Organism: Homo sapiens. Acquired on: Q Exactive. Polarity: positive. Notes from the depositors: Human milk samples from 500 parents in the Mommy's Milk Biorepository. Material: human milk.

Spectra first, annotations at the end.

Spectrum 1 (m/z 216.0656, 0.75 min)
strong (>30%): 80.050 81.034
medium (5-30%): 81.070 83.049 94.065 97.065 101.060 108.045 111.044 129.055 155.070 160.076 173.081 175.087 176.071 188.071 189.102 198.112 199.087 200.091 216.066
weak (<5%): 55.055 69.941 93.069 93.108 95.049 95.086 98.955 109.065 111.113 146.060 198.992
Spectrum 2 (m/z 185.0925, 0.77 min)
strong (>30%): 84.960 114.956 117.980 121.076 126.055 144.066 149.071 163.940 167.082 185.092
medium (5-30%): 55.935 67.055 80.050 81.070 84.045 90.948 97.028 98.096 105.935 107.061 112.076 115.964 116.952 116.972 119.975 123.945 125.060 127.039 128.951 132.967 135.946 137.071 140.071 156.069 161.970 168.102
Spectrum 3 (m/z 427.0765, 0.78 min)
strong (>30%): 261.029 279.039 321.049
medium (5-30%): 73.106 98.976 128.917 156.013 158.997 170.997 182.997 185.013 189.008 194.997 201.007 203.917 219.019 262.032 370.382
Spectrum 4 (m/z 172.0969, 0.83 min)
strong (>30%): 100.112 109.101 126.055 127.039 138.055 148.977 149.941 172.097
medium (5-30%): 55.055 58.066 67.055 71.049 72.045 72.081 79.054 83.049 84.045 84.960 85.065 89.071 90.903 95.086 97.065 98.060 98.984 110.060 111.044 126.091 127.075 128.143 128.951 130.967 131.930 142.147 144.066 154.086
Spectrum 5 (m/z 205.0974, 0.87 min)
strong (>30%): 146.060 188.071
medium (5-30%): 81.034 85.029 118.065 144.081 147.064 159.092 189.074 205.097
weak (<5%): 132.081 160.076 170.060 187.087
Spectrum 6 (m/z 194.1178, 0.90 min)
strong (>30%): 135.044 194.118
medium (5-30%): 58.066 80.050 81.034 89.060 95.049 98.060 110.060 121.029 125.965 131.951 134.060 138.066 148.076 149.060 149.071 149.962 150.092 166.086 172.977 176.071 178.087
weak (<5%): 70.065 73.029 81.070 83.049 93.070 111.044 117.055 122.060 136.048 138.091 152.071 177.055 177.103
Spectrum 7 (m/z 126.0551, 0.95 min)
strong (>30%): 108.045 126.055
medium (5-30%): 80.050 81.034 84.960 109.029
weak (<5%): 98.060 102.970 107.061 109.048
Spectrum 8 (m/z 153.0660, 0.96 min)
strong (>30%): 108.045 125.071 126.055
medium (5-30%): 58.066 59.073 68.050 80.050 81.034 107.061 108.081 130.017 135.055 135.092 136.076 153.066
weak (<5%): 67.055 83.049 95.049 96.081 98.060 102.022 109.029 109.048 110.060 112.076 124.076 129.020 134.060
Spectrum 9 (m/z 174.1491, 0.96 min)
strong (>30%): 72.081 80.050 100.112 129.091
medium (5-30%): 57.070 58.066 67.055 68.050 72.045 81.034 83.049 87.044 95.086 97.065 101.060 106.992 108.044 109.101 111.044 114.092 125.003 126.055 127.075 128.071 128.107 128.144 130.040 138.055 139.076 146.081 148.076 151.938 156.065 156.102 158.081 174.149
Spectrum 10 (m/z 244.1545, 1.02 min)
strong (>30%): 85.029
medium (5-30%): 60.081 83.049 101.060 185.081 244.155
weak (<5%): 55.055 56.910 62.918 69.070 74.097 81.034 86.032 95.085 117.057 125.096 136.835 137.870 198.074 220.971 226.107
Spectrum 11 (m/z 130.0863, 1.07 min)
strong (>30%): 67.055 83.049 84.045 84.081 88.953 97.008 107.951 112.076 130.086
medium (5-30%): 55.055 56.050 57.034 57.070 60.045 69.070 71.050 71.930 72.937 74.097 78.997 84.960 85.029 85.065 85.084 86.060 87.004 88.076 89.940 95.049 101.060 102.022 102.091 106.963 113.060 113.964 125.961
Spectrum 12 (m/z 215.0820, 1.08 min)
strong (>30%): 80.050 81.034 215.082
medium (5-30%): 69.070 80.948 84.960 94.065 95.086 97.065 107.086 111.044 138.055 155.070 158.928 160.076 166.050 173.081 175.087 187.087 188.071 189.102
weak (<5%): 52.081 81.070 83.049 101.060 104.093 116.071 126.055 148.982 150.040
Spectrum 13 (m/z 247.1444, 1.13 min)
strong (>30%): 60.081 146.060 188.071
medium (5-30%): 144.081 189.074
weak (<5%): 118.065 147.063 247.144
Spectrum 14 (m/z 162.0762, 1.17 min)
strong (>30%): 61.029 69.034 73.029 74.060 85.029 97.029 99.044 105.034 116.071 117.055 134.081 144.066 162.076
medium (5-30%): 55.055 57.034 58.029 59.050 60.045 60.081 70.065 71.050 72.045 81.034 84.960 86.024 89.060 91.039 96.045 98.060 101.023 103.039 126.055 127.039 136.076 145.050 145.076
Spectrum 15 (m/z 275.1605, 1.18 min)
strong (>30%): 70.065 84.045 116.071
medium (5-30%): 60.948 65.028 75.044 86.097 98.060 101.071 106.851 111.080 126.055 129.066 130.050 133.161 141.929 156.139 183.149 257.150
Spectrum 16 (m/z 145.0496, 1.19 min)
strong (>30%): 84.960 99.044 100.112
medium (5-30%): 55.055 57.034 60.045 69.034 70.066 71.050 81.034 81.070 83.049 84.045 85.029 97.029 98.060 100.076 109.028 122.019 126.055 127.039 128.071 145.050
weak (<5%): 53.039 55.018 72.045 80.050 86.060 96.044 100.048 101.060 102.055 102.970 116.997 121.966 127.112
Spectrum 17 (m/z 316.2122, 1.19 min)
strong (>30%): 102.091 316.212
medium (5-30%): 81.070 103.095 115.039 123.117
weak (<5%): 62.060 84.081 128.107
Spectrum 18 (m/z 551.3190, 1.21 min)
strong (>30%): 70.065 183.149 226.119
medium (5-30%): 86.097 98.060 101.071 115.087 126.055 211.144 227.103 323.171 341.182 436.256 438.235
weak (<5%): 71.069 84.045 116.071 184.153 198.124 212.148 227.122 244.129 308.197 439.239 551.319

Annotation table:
1 (216.0656): The ion is C12H10NO3+. Another ion of the same compound would help confirm this.
Annotated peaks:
216.066 precursor
188.071 C11H10NO2+ (CO lost)
160.076 C10H10NO+ (C2O2 lost)
146.060 C9H8NO+ (C3H2O2 lost)
111.044 C6H7O2+
108.045 C6H6NO+
95.049 C6H7O+
81.034 C5H5O+
80.050 C5H6N+
2 (185.0925): The ion is C8H13N2O3+.
Annotated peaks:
185.092 precursor
167.082 C8H11N2O2+ (H2O lost)
149.071 C8H9N2O+ (2 H2O lost)
144.066 C6H10NO3+ (C2H3N lost)
140.071 C7H10NO2+ (CH3NO lost)
137.071 C7H9N2O+ (CH4O2 lost)
127.039 C6H7O3+ (C2H6N2 lost)
126.055 C6H8NO2+ (C2H5NO lost)
125.060 C7H9O2+ (CH4N2O lost)
121.076 C7H9N2+ (CH2O2 + H2O lost)
112.076 C6H10NO+ (C2H3NO2 lost)
107.061 C6H7N2+ (C2H6O3 lost)
98.096 C6H12N+ (C2HNO3 lost)
97.028 C5H5O2+ (C3H8N2O lost)
84.045 C4H6NO+
81.070 C6H9+
80.050 C5H6N+
67.055 C5H7+
3 (427.0765): No confident match or formula.
4 (172.0969): The ion is C8H14NO3+.
Annotated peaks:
172.097 precursor
154.086 C8H12NO2+ (H2O lost)
144.066 C6H10NO3+ (C2H4 lost)
138.055 C7H8NO2+ (CH6O lost)
127.075 C7H11O2+ (CH3NO lost)
127.039 C6H7O3+ (C2H7N lost)
126.091 C7H12NO+ (CH2O2 lost)
126.055 C6H8NO2+ (C2H6O lost)
111.044 C6H7O2+ (C2H7NO lost)
110.060 C6H8NO+ (C2H6O2 lost)
100.112 C6H14N+ (C2O3 lost)
98.060 C5H8NO+ (C3H6O2 lost)
97.065 C6H9O+ (C2H5NO2 lost)
95.086 C7H11+ (CH3NO3 lost)
85.065 C5H9O+ (C3H5NO2 lost)
84.045 C4H6NO+ (C4H8O2 lost)
83.049 C5H7O+ (C3H7NO2 lost)
79.054 C6H7+ (C2H7NO3 lost)
72.081 C4H10N+
72.045 C3H6NO+
71.049 C4H7O+
67.055 C5H7+
58.066 C3H8N+
55.055 C4H7+
5 (205.0974): Neutral formula C11H12N2O2 ([M+H]+); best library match Tryptophan, SMILES NC(Cc1c[nH]c2ccccc12)C(=O)O. Ambiguous: O=C(O)CNCc1c[nH]c2ccccc12 fits too.
Annotated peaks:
205.097 precursor
188.071 C11H10NO2+ (NH3 lost)
170.060 C11H8NO+ (H2O + NH3 lost)
160.076 C10H10NO+ (CH3NO lost)
159.092 C10H11N2+ (CH2O2 lost)
146.060 C9H8NO+ (C2H5NO lost)
144.081 C10H10N+ (CH3NO2 lost)
132.081 C9H10N+ (C2H3NO2 lost)
118.065 C8H8N+ (C3H5NO2 lost)
6 (194.1178): The ion is C11H16NO2+.
Annotated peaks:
194.118 precursor
178.087 C10H12NO2+ (CH4 lost)
166.086 C9H12NO2+ (C2H4 lost)
152.071 C8H10NO2+ (C3H6 lost)
150.092 C9H12NO+ (C2H4O lost)
149.060 C9H9O2+ (C2H7N lost)
148.076 C9H10NO+ (C2H6O lost)
138.091 C8H12NO+ (C3H4O lost)
135.044 C8H7O2+ (C3H9N lost)
134.060 C8H8NO+ (C3H8O lost)
122.060 C7H8NO+ (C4H8O lost)
121.029 C7H5O2+ (C4H11N lost)
111.044 C6H7O2+ (C5H9N lost)
110.060 C6H8NO+ (C5H8O lost)
98.060 C5H8NO+ (C6H8O lost)
95.049 C6H7O+ (C5H9NO lost)
93.070 C7H9+
83.049 C5H7O+
81.070 C6H9+
81.034 C5H5O+
80.050 C5H6N+
73.029 C3H5O2+
70.065 C4H8N+
58.066 C3H8N+
7 (126.0551): Ion C6H8NO2+, likely [M+H]+ of C6H7NO2; structure open. Class: Phenols.
Annotated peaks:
126.055 precursor
109.029 C6H5O2+ (NH3 lost)
108.045 C6H6NO+ (H2O lost)
81.034 C5H5O+ (CH3NO lost)
80.050 C5H6N+ (CH2O2 lost)
Chance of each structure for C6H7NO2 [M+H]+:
4-aminobenzene-1,3-diol, Nc1ccc(O)cc1O, p=0.06
4-Aminocatechol, Nc1ccc(O)c(O)c1, p=0.06
3-aminobenzene-1,2-diol, Nc1cccc(O)c1O, p=0.06
2-aminobenzene-1,3-diol, Nc1c(O)cccc1O, p=0.05
aminohydroquinone, Nc1cc(O)ccc1O, p=0.04
other, p=0.73
8 (153.0660): Ion C7H9N2O2+, likely [M+H]+ of C7H8N2O2; structure open.
Annotated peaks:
153.066 precursor
135.055 C7H7N2O+ (H2O lost)
126.055 C6H8NO2+ (HCN lost)
125.071 C6H9N2O+ (CO lost)
109.029 C6H5O2+ (CH4N2 lost)
108.045 C6H6NO+ (CH3NO lost)
107.061 C6H7N2+ (CH2O2 lost)
98.060 C5H8NO+ (C2HNO lost)
81.034 C5H5O+ (C2H4N2O lost)
80.050 C5H6N+ (C2H3NO2 lost)
68.050 C4H6N+ (C3H3NO2 lost)
9 (174.1491): Ion C9H20NO2+, likely [M+H]+ of C9H19NO2; structure open.
Annotated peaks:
174.149 precursor
129.091 C7H13O2+ (C2H7N lost)
128.144 C8H18N+ (CH2O2 lost)
128.107 C7H14NO+ (C2H6O lost)
114.092 C6H12NO+ (C3H8O lost)
109.101 C8H13+ (CH7NO2 lost)
101.060 C5H9O2+ (C4H11N lost)
100.112 C6H14N+ (C3H6O2 lost)
97.065 C6H9O+ (C3H11NO lost)
95.086 C7H11+ (C2H9NO2 lost)
87.044 C4H7O2+ (C5H13N lost)
83.049 C5H7O+ (C4H13NO lost)
81.034 C5H5O+ (C4H15NO lost)
80.050 C5H6N+ (C4H14O2 lost)
72.081 C4H10N+
72.045 C3H6NO+
68.050 C4H6N+
67.055 C5H7+
58.066 C3H8N+
57.070 C4H9+
10 (244.1545): The ion is C12H22NO4+.
Annotated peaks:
244.155 precursor
185.081 C9H13O4+ (C3H9N lost)
125.096 C8H13O+
101.060 C5H9O2+
95.085 C7H11+
85.029 C4H5O2+
83.049 C5H7O+
60.081 C3H10N+
55.055 C4H7+
11 (130.0863): The ion is C6H12NO2+.
Annotated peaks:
130.086 precursor
113.060 C6H9O2+ (NH3 lost)
112.076 C6H10NO+ (H2O lost)
102.091 C5H12NO+ (CO lost)
101.060 C5H9O2+ (CH3N lost)
95.049 C6H7O+ (H2O + NH3 lost)
88.076 C4H10NO+ (C2H2O lost)
86.060 C4H8NO+ (C2H4O lost)
85.065 C5H9O+ (CH3NO lost)
85.029 C4H5O2+ (C2H7N lost)
84.081 C5H10N+ (CH2O2 lost)
84.045 C4H6NO+ (C2H6O lost)
83.049 C5H7O+ (CH5NO lost)
74.097 C4H12N+ (C2O2 lost)
71.050 C4H7O+ (C2H5NO lost)
69.070 C5H9+ (CH3NO2 lost)
67.055 C5H7+ (CH5NO2 lost)
60.045 C2H6NO+ (C4H6O lost)
57.070 C4H9+ (C2H3NO2 lost)
57.034 C3H5O+ (C3H7NO lost)
56.050 C3H6N+ (C3H6O2 lost)
55.055 C4H7+ (C2H5NO2 lost)
Chance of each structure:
Nipecotic acid, O=C(O)C1CCCNC1 as [M+H]+, p=0.12
Afegostat, OCC1CNCC(O)C1O as [M+H-H2O]+, p=0.07
2-aminocyclopentanecarboxylic acid, NC1CCCC1C(=O)O as [M+H]+, p=0.03
other, p=0.78
12 (215.0820): The ion is C12H11N2O2+.
Annotated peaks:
215.082 precursor
188.071 C11H10NO2+ (HCN lost)
187.087 C11H11N2O+ (CO lost)
160.076 C10H10NO+ (C2HNO lost)
138.055 C7H8NO2+ (C5H3N lost)
126.055 C6H8NO2+ (C6H3N lost)
111.044 C6H7O2+
94.065 C6H8N+
83.049 C5H7O+
81.034 C5H5O+
80.050 C5H6N+
13 (247.1444): C14H18N2O2, seen as [M+H]+. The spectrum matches Hypaphorine, C[N+](C)(C)C(Cc1c[nH]c2ccccc12)C(=O)[O-] (MSI level 2).
Annotated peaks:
247.144 precursor
188.071 C11H10NO2+ (C3H9N lost)
146.060 C9H8NO+
144.081 C10H10N+
118.065 C8H8N+
60.081 C3H10N+ protonated trimethylamine
14 (162.0762): Best formula C6H11NO4 as [M+H]+; not identified further.
Annotated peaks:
162.076 precursor
145.050 C6H9O4+ (NH3 lost)
144.066 C6H10NO3+ (H2O lost)
134.081 C5H12NO3+ (CO lost)
127.039 C6H7O3+ (H2O + NH3 lost)
126.055 C6H8NO2+ (2 H2O lost)
117.055 C5H9O3+ (CH3NO lost)
116.071 C5H10NO2+ (CH2O2 lost)
103.039 C4H7O3+ (C2H5NO lost)
101.023 C4H5O3+ (C2H7NO lost)
99.044 C5H7O2+ (CH5NO2 lost)
98.060 C5H8NO+ (CH2O2 + H2O lost)
97.029 C5H5O2+ (CH7NO2 lost)
96.045 C5H6NO+ (CH6O3 lost)
91.039 C3H7O3+ (C3H5NO lost)
89.060 C4H9O2+ (C2H3NO2 lost)
86.024 C3H4NO2+ (C3H8O2 lost)
85.029 C4H5O2+ (C2H7NO2 lost)
81.034 C5H5O+ (CH7NO3 lost)
74.060 C3H8NO+ (C3H4O3 lost)
73.029 C3H5O2+ (C3H7NO2 lost)
72.045 C3H6NO+ (C3H6O3 lost)
71.050 C4H7O+ (C2H5NO3 lost)
70.065 C4H8N+ (C2H4O4 lost)
69.034 C4H5O+ (C2H7NO3 lost)
61.029 C2H5O2+
60.081 C3H10N+
60.045 C2H6NO+
59.050 C3H7O+
58.029 C2H4NO+
57.034 C3H5O+
55.055 C4H7+
15 (275.1605): Ion C12H23N2O5+, likely [M+H]+ of C12H22N2O5; structure open.
Annotated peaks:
257.150 C12H21N2O4+ (H2O lost)
183.149 C10H19N2O+ (C2H4O4 lost)
156.139 C9H18NO+
130.050 C5H8NO3+
129.066 C5H9N2O2+
126.055 C6H8NO2+
116.071 C5H10NO2+
111.080 C7H11O+
101.071 C4H9N2O+
98.060 C5H8NO+
86.097 C5H12N+
84.045 C4H6NO+
75.044 C3H7O2+
70.065 C4H8N+
Chance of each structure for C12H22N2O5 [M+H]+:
2-(7-aminoheptanoylamino)pentanedioic acid, NCCCCCCC(=O)NC(CCC(=O)O)C(=O)O, p=0.08
5-amino-2-(3-hydroxyheptanoylamino)-5-oxopentanoic acid, CCCCC(O)CC(=O)NC(CCC(N)=O)C(=O)O (in silico), p=0.04
other, p=0.88
16 (145.0496): The ion is C6H9O4+.
Annotated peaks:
145.050 precursor
127.039 C6H7O3+ (H2O lost)
109.028 C6H5O2+ (2 H2O lost)
99.044 C5H7O2+ (CH2O2 lost)
97.029 C5H5O2+ (CH4O2 lost)
85.029 C4H5O2+ (C2H4O2 lost)
83.049 C5H7O+ (CH2O3 lost)
81.034 C5H5O+ (CH2O2 + H2O lost)
71.050 C4H7O+ (C2H2O3 lost)
69.034 C4H5O+ (C2H4O3 lost)
57.034 C3H5O+ (C3H4O3 lost)
55.055 C4H7+ (C2H2O4 lost)
55.018 C3H3O+ (C3H6O3 lost)
53.039 C4H5+ (C2H4O4 lost)
17 (316.2122): Ion C16H30NO5+, likely [M+H]+ of C16H29NO5; structure open. Class: Fatty Acyls.
Annotated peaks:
316.212 precursor
123.117 C9H15+
115.039 C5H7O3+
102.091 C5H12NO+
81.070 C6H9+
62.060 C2H8NO+
Chance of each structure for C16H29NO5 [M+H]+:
COC(=O)CCC(=O)OCCN1C(C)(C)CC(O)CC1(C)C, p=0.11
CC1(C)CC(OC(=O)CCCC(=O)O)CC(C)(C)N1CCO (in silico), p=0.03
COC(=O)CCC(=O)OC1CC(C)(C)N(CCO)C(C)(C)C1 (in silico), p=0.03
other, p=0.83
18 (551.3190): Ion C26H43N6O7+, likely [M+H]+ of C26H42N6O7; structure open.
Annotated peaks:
551.319 precursor
438.235 C20H32N5O6+
436.256 C21H34N5O5+
341.182 C15H25N4O5+
323.171 C15H23N4O4+
226.119 C10H16N3O3+
211.144 C11H19N2O2+
198.124 C9H16N3O2+
183.149 C10H19N2O+
126.055 C6H8NO2+
115.087 C5H11N2O+
101.071 C4H9N2O+
98.060 C5H8NO+
86.097 C5H12N+
70.065 C4H8N+
